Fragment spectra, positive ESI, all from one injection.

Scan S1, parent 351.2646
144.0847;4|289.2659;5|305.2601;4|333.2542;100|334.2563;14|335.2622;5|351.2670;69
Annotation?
Ion formula C20H35N2O3+; adduct and structure open. Confidence 0.99. tR 319 s.
Fragment ions: 289.2659 = C19H33N2+ loss of CH2O3 | 305.2601 = C19H33N2O+ loss of CH2O2 | 333.2542 = C20H33N2O2+ loss of H2O | 351.2670 = C20H35N2O3+ precursor

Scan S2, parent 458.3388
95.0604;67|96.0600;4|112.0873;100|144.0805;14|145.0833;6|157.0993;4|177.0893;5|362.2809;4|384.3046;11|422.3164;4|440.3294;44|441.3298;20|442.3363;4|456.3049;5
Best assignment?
Ion formula C27H44N3O3+; adduct and structure open. Confidence 0.98. tR 329 s.
Fragment ions: 95.0604 = C5H7N2+ | 112.0873 = C5H10N3+ | 362.2809 = C21H36N3O2+ loss of C6H8O | 384.3046 = C26H40O2+• | 422.3164 = C27H40N3O+ loss of 2 H2O | 440.3294 = C27H42N3O2+ loss of H2O

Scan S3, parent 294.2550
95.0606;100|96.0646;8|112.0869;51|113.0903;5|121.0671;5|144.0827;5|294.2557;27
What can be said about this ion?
Likely formula C17H31N3O ([M+H]+, ion C17H32N3O+). Confidence 0.98. tR 331 s.
Fragment ions: 95.0606 = C5H7N2+ | 112.0869 = C5H10N3+ | 294.2557 = C17H32N3O+ precursor

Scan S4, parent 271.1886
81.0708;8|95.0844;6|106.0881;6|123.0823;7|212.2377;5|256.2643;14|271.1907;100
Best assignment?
Unknown. tR 336 s.

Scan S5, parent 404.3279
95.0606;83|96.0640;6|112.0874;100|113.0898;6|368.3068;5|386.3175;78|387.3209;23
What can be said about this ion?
Likely formula C24H41N3O2 ([M+H]+, ion C24H42N3O2+). Confidence 0.83. tR 345 s.
Fragment ions: 95.0606 = C5H7N2+ | 112.0874 = C5H10N3+ | 368.3068 = C24H38N3+ loss of 2 H2O | 386.3175 = C24H40N3O+ loss of H2O

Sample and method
Acquired on: maXis
Preparation in this study: Fatty acids chemically coupled to amines; crude mixtures analysed by LC-MS/MS on a Bruker maXis Q-ToF in positive mode, Kinetex polar C18 column, water/acetonitrile with 0.1% formic acid gradient.
Run type: standard
Method: LC-MS/MS positive mode, maXis Q-ToF
Material: synthetic N-acyl amide mixture from C22:3 fatty acid
Project: Synthetic mixtures of acyl amides
